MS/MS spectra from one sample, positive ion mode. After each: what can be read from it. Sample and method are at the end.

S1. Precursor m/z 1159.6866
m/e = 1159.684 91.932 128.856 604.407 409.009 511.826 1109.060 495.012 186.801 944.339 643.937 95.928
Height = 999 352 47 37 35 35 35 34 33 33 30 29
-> No confident match or formula. Retention 9.8 min.

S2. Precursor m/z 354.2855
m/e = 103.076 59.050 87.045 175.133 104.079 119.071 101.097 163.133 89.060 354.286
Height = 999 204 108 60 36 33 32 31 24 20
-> C17H40NO6+; most likely C17H36O6 as [M+NH4]+. No structure assigned. Class: Organooxygen compounds. (p = 0.95). Retention 9.9 min.
Ranked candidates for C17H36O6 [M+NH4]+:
CCCCOCCOCCOCOCCOCCOCCCC, p=0.42
something else, p=0.58
Peaks:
354.286 precursor
175.133 C9H19O3+
103.076 C5H11O2+
87.045 C4H7O2+
59.050 C3H7O+

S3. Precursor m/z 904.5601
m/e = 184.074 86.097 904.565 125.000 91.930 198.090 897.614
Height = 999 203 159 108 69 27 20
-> Unknown. Retention 9.9 min.

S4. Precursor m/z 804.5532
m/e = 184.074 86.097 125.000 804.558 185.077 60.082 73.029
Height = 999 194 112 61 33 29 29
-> Fragments are those of a phosphatidylcholine. Mass fits PC 38:7, C46H78NO8P, as [M+H]+. Sum composition; the individual chains are not resolved. Retention 9.9 min.
Peaks:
804.558 precursor
184.074 C5H15NO4P+
125.000 C2H6O4P+
86.097 C5H12N+

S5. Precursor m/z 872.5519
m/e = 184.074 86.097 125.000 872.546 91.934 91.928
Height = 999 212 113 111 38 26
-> No annotation. Retention 9.9 min.

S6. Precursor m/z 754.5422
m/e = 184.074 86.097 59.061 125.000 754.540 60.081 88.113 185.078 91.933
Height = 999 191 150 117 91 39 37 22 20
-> phosphatidylcholine; PC 34:4; C42H76NO8P; [M+H]+. Retention 10.0 min.
Peaks:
754.540 precursor
184.074 C5H15NO4P+
125.000 C2H6O4P+
86.097 C5H12N+

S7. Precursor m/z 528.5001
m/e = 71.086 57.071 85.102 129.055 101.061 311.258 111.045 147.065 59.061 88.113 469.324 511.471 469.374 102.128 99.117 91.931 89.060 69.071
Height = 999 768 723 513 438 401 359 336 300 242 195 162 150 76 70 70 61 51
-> Ion formula C32H66NO4+; adduct and structure open. Class: Fatty Acyls. (p = 0.95). Retention 10.0 min.
Peaks:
511.471 C32H63O4+ (NH3 lost)
147.065 C6H11O4+
129.055 C6H9O3+
111.045 C6H7O2+
101.061 C5H9O2+
99.117 C7H15+
85.102 C6H13+
71.086 C5H11+
69.071 C5H9+
57.071 C4H9+

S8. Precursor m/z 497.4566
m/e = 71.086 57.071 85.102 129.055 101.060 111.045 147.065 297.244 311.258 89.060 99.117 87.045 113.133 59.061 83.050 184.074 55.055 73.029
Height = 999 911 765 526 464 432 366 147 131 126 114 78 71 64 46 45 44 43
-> Ion formula C31H61O4+; adduct and structure open. Class: Fatty Acyls. (p = 0.99). Retention 10.0 min.
Peaks:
311.258 C19H35O3+
297.244 C18H33O3+
147.065 C6H11O4+
129.055 C6H9O3+
113.133 C8H17+
111.045 C6H7O2+
101.060 C5H9O2+
99.117 C7H15+
87.045 C4H7O2+
85.102 C6H13+
83.050 C5H7O+
73.029 C3H5O2+
71.086 C5H11+
57.071 C4H9+
55.055 C4H7+

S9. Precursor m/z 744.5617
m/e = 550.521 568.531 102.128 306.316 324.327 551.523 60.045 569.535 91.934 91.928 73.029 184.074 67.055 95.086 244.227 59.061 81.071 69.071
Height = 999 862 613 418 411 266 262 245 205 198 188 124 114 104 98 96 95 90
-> Ion formula C41H78NO10+; adduct and structure open. Class: Sphingolipids. (p = 0.91). Retention 10.0 min.
Ranked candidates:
CCCCCCCCCCCCC(O)C(=O)NC(COC1OC(C(=O)O)C(O)C(O)C1O)C(O)CCCCCCCCCC1CC1CCCCCC as [M+H]+, p=0.30
CCCCCCCCCCCCCCCCCC(O)C(O)C(COC1OC(C(=O)O)C(O)C(O)C1O)NC(=O)C(O)CCCCCCCCCCCC as [M+H-H2O]+ (in silico), p=0.07
CCCCCCCCCCCCC(O)C(=O)NC(COC1OC(C(=O)O)C(O)C(O)C1O)C(O)CCCCCCCCCC1(CCCCCC)CC1 as [M+H]+, p=0.03
something else, p=0.60
Peaks:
568.531 C35H70NO4+
550.521 C35H68NO3+
324.327 C21H42NO+
306.316 C21H40N+
244.227 C14H30NO2+
184.074 C9H12O4+•
102.128 C6H16N+
95.086 C7H11+
81.071 C6H9+
73.029 C3H5O2+
69.071 C5H9+
67.055 C5H7+
60.045 C2H6NO+

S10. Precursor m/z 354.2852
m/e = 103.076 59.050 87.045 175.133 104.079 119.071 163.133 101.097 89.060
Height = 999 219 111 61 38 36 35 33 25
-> C17H40NO6+; most likely C17H36O6 as [M+NH4]+. No structure assigned. Class: Organooxygen compounds. (p = 0.95). Retention 10.0 min.
Ranked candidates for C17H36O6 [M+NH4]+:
CCCCOCCOCCOCOCCOCCOCCCC, p=0.42
something else, p=0.58
Peaks:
175.133 C9H19O3+
103.076 C5H11O2+
87.045 C4H7O2+
59.050 C3H7O+

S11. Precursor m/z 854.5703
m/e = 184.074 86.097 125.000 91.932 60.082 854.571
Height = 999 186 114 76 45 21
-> [M+H]+ of PC 42:10, C50H80NO8P (rule-based lipid annotation). Retention 10.0 min.
Peaks:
854.571 precursor
184.074 C5H15NO4P+
125.000 C2H6O4P+
86.097 C5H12N+
60.082 C3H10N+

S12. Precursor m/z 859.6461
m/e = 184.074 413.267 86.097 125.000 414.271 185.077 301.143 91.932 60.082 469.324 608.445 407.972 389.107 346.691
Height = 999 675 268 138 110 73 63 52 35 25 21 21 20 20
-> Unassigned. Retention 10.0 min.

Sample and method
Source: Homo sapiens
Acquired on: Q-Exactive
Preparation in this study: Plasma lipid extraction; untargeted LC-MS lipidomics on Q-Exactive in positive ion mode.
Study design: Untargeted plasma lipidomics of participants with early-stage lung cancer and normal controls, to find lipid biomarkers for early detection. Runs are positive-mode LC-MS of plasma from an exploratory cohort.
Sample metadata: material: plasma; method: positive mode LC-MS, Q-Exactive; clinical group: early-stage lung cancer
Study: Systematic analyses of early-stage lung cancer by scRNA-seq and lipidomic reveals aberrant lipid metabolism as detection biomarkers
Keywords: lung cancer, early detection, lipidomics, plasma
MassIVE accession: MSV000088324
